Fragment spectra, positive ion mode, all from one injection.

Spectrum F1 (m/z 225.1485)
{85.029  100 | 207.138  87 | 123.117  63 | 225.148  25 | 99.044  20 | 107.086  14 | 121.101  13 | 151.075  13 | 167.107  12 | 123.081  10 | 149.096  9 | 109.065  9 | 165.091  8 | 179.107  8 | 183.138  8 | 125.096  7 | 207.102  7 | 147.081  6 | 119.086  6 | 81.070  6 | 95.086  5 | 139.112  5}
Ion formula C13H21O3+; adduct and structure open. Estimated probability 1.00. tR 312 s.

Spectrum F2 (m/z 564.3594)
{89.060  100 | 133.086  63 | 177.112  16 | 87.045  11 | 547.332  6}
Peaks explained: 133.086 C6H13O3+, 89.060 C4H9O2+. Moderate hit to dodecaethylene glycol, OCCOCCOCCOCCOCCOCCOCCOCCOCCOCCOCCOCCO; C24H50O13 as [M+NH4]+. The formula is firmer than the structure. tR 268 s.

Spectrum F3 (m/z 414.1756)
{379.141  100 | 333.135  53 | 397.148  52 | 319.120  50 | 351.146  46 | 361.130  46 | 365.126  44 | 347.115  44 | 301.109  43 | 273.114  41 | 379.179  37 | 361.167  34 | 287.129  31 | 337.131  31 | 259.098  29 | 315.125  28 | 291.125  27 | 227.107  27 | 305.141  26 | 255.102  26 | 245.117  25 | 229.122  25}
C19H28NO9+; most likely C19H24O9 as [M+NH4]+. No structure assigned. Estimated probability 0.98. tR 303 s.

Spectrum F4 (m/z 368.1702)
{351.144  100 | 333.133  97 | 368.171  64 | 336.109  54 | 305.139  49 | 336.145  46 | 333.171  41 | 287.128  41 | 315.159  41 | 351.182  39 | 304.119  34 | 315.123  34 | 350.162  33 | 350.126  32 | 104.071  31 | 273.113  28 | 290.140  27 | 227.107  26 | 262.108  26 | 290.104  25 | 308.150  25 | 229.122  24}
Assigned ions: 351.144 C18H23O7+, 333.133 C18H21O6+. Ion formula C18H26NO7+; adduct and structure open. Estimated probability 1.00. tR 299 s.

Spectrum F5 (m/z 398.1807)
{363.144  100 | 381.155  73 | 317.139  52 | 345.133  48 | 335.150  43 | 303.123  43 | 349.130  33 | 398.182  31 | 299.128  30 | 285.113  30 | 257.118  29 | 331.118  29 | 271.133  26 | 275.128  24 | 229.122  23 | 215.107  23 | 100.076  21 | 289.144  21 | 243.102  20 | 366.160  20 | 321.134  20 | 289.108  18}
Fragments: 381.155 C19H25O8+, 363.144 C19H23O7+. Ion formula C19H28NO8+; adduct and structure open. Estimated probability 1.00. tR 307 s.

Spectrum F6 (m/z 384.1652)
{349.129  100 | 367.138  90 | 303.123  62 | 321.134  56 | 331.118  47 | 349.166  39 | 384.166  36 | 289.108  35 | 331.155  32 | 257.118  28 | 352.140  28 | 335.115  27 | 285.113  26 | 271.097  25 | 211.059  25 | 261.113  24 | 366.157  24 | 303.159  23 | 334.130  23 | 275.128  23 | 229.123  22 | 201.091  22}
Ion formula C18H26NO8+; adduct and structure open. Estimated probability 1.00. tR 277 s.

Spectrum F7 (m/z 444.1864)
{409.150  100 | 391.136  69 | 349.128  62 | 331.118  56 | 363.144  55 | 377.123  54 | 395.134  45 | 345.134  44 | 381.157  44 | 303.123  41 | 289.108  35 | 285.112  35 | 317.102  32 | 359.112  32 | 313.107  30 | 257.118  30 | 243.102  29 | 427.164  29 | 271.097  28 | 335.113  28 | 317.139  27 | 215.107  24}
Peaks explained: 409.150 C20H25O9+, 349.128 C18H21O7+. C20H30NO10+; most likely C20H26O10 as [M+NH4]+. No structure assigned. Estimated probability 0.97. tR 293 s.

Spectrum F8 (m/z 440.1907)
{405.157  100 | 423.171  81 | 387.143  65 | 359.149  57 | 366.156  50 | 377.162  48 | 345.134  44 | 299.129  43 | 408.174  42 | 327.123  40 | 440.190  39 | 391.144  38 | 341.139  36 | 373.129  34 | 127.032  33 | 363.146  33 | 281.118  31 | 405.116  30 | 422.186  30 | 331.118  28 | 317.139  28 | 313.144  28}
Ion formula C21H30NO9+; adduct and structure open. Estimated probability 0.99. tR 301 s.

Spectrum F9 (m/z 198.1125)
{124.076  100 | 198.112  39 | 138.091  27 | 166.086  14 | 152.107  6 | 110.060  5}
Fragments: 166.086 C9H12NO2+, 152.107 C9H14NO+, 138.091 C8H12NO+, 124.076 C7H10NO+, 110.060 C6H8NO+. Ion formula C10H16NO3+; adduct and structure open. Estimated probability 1.00. tR 302 s.

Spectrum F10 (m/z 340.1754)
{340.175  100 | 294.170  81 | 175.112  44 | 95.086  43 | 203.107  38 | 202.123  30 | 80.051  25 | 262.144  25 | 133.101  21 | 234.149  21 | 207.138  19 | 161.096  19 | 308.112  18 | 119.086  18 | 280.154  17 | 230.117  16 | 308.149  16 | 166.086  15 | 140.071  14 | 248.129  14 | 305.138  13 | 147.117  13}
Ion formula C17H26NO6+; adduct and structure open. Estimated probability 1.00. tR 305 s.

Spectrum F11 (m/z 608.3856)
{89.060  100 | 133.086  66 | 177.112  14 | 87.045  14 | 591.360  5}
[M+NH4]+ of C26H54O14. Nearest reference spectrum HO-PEG13-OH, OCCOCCOCCOCCOCCOCCOCCOCCOCCOCCOCCOCCOCCO; the fit is partial, so an isomer is as likely. tR 271 s.

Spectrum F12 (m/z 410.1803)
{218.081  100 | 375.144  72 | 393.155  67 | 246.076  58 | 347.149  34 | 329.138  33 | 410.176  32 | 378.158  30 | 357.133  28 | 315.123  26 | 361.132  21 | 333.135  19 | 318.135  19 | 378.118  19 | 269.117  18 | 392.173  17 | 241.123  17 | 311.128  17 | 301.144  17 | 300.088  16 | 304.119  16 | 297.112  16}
Peaks explained: 375.144 C20H23O7+, 218.081 C12H12NO3+. Ion formula C20H28NO8+; adduct and structure open. Estimated probability 0.97. tR 314 s.

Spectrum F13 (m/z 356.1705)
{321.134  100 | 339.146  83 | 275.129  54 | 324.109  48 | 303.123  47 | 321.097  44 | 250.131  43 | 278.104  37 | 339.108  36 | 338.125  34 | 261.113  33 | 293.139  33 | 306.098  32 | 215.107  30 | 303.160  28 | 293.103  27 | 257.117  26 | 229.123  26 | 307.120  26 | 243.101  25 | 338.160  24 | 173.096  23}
Assigned ions: 339.146 C17H23O7+, 321.134 C17H21O6+, 303.123 C17H19O5+, 278.104 C14H16NO5+, 275.129 C16H19O4+, 261.113 C15H17O4+. Ion formula C17H26NO7+; adduct and structure open. Estimated probability 1.00. tR 267 s.

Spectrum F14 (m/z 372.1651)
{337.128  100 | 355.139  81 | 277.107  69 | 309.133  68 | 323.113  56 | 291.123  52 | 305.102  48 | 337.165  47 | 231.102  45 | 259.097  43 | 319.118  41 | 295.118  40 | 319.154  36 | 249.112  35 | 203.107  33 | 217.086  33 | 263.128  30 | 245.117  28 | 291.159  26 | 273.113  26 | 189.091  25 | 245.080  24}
Peaks explained: 355.139 C17H23O8+, 337.128 C17H21O7+, 277.107 C15H17O5+. C17H26NO8+; most likely C17H22O8 as [M+NH4]+. No structure assigned. Estimated probability 0.98. tR 322 s.

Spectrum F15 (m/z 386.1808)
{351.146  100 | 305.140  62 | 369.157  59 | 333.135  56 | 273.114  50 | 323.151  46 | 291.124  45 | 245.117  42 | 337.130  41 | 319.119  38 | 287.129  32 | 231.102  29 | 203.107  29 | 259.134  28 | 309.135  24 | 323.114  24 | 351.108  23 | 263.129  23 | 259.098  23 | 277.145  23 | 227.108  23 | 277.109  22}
C18H28NO8+; most likely C18H24O8 as [M+NH4]+. No structure assigned. Estimated probability 1.00. tR 310 s.

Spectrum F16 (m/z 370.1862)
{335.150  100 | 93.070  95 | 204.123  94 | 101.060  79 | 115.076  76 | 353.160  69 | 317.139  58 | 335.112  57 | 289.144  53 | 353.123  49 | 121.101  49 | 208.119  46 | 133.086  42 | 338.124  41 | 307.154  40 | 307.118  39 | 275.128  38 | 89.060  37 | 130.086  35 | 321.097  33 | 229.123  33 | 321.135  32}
Ion formula C18H28NO7+; adduct and structure open. Estimated probability 0.99. tR 317 s.

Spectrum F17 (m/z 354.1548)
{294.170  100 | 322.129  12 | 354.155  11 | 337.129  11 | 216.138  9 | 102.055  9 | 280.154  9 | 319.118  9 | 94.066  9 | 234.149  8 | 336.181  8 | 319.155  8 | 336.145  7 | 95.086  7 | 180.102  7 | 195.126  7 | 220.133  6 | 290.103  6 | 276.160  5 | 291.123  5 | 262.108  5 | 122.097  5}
Ion formula C17H24NO7+; adduct and structure open. Estimated probability 0.99. tR 272 s.

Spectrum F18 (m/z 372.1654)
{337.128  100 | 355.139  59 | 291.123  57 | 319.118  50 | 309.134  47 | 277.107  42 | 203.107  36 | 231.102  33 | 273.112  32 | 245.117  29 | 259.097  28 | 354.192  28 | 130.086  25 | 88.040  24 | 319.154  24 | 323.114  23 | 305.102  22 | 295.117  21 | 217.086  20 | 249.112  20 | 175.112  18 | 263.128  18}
Fragments: 355.139 C17H23O8+, 337.128 C17H21O7+. Ion formula C17H26NO8+; adduct and structure open. Estimated probability 1.00. tR 266 s.

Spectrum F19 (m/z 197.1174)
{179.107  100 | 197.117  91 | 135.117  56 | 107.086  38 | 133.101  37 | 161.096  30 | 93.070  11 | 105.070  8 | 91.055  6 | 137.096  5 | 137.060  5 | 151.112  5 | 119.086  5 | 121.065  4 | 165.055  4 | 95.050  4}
The precursor loses H2O (water) to 179.107, H4O2 (two waters) to 161.096. [M+H]+, C11H16O3, CC1(C)CC(O)CC2(C)OC(=O)C=C12, Loliolide [level 2]. tR 296 s.

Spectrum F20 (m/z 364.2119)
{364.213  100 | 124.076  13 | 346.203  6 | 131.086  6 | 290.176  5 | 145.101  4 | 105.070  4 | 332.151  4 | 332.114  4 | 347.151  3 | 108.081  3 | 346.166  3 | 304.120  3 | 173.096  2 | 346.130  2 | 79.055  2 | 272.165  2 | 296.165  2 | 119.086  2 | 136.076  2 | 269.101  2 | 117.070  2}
Ion formula C20H30NO5+; adduct and structure open. Estimated probability 0.98. tR 299 s.

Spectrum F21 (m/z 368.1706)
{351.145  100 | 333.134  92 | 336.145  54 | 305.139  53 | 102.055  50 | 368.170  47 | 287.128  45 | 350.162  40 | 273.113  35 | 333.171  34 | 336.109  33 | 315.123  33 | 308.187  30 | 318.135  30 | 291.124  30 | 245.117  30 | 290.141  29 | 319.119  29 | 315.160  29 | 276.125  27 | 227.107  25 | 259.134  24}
Ion formula C18H26NO7+; adduct and structure open. Estimated probability 1.00. tR 320 s.

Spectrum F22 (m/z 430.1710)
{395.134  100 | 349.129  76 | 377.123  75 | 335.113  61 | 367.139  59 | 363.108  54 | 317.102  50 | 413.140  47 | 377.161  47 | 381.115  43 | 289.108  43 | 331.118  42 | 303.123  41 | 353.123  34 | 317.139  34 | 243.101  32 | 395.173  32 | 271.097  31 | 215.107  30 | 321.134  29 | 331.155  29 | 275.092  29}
C19H28NO10+; most likely C19H24O10 as [M+NH4]+. No structure assigned. Estimated probability 0.98. tR 270 s.

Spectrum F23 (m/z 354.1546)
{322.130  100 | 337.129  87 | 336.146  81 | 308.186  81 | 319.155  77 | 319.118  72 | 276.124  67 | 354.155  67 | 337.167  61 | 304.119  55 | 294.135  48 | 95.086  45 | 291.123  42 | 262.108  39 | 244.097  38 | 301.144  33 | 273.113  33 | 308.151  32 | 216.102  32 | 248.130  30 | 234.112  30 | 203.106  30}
Ion formula C17H24NO7+; adduct and structure open. Estimated probability 1.00. tR 308 s.

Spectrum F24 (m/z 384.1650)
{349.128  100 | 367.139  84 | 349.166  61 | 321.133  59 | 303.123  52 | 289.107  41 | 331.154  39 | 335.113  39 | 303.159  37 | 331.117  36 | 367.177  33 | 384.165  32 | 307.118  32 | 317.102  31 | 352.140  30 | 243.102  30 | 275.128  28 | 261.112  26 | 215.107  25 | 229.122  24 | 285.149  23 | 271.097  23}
Ion formula C18H26NO8+; adduct and structure open. Estimated probability 1.00. tR 312 s.

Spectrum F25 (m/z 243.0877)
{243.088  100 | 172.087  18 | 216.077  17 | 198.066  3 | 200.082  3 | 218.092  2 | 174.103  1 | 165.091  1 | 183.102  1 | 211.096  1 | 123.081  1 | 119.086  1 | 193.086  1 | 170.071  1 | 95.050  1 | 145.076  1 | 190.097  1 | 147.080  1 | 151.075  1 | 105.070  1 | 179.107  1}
Fragments: 216.077 C11H10N3O2+, 200.082 C11H10N3O+, 198.066 C11H8N3O+, 172.087 C10H10N3+. Formula C12H10N4O2, ion [M+H]+. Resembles lumichrome (Cc1cc2nc3nc(O)nc(O)c3nc2cc1C) but not peak for peak; possibly an isomer. tR 313 s.

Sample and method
Source given for the study: environmental samples
Acquired on: Q Exactive
Preparation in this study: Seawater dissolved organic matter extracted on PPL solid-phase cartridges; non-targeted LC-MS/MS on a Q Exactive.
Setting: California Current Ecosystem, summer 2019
Extract: PPL solid-phase extraction
Material: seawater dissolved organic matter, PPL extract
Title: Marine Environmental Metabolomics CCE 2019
